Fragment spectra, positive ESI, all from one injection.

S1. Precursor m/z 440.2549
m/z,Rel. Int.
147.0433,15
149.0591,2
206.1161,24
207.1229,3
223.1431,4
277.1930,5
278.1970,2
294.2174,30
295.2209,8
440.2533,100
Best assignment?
Main product ions: 294.2174 C16H28N3O2+, 277.1930 C21H25+, 223.1431 C12H19N2O2+, 206.1161 C12H16NO2+, 149.0591 C9H9O2+, 147.0433 C9H7O2+. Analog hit: Dicoumaroyl Spermidine | O=C(C=Cc1ccc(O)cc1)NCCCCNCCCNC(=O)C=Cc1ccc(O)cc1 | [M+H]+ | delta +2.0157 | +H2. 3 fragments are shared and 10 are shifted. That gives C25H33N3O4 ([M+H]+). Treat the relationship as a lead only. Elutes at 2.5 min.

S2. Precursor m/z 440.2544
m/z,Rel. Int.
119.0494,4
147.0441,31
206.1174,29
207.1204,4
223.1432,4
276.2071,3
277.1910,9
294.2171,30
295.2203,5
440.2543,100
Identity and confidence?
Peaks explained: 294.2171 C16H28N3O2+, 147.0441 C9H7O2+. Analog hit: Dicoumaroyl Spermidine | O=C(C=Cc1ccc(O)cc1)NCCCCNCCCNC(=O)C=Cc1ccc(O)cc1 | [M+H]+ | delta +2.0157 | +H2. (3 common, 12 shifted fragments) Formula C25H33N3O4, [M+H]+. Most simply two more hydrogens (a reduced form), position undetermined. Treat the relationship as a lead only. Elutes at 2.7 min.

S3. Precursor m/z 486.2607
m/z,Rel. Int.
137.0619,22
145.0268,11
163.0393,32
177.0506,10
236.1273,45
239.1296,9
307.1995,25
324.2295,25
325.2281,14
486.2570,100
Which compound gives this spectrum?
Fragment formulas: 325.2281 C21H29N2O+, 307.1995 C17H27N2O3+, 236.1273 C13H18NO3+, 177.0506 C5H9N2O5+, 163.0393 C9H7O3+. C26H36N3O6+; most likely C26H35N3O6 as [M+H]+. No structure assigned. Likely class: Phenols. Elutes at 2.6 min.
Structure candidates for C26H35N3O6 [M+H]+, most likely first: COc1cc(CCC(=O)NCCCNCCCCNC(=O)C=Cc2ccc(O)c(O)c2)ccc1O (in silico) 0.10 | COc1cc(CCC(=O)NCCCCNCCCNC(=O)C=Cc2ccc(O)c(O)c2)ccc1O (in silico) 0.06 | O=C(C=Cc1ccc(O)c(O)c1)NCCCCNCCCCNC(=O)CCc1ccc(O)c(O)c1 (in silico) 0.05 | other 0.79

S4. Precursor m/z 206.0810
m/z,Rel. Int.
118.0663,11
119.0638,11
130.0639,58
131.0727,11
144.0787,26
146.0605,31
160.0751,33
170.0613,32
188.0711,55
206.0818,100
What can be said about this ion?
Fragments: 188.0711 C11H10NO2+, 130.0639 C9H8N+. Putatively Indolelactic acid (C11H11NO3, [M+H]+): [nH]1cc(CC(O)C(=O)O)c2ccccc12. Compound class: Indoles and derivatives. Elutes at 2.6 min.

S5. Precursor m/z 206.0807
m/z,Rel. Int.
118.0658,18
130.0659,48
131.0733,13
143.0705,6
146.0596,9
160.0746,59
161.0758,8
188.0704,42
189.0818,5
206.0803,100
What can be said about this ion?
Fragment formulas: 188.0704 C11H10NO2+, 160.0746 C10H10NO+, 130.0659 C9H8N+, 118.0658 C8H8N+. C11H11NO3, [M+H]+: Indolelactic acid or an isomer (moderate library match). O=C(O)C(O)Cc1c[nH]c2ccccc12. Elutes at 2.6 min.

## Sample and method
Organism or sample type: Homo sapiens
Instrument: impact
Study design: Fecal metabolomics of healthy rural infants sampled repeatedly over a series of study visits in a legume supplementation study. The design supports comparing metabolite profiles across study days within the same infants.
Time: day 18
Material: feces
Method: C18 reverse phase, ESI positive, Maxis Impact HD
Clinical group: healthy
Extract: ethanol-water (9:1)
Data set: Malawi Legume Study
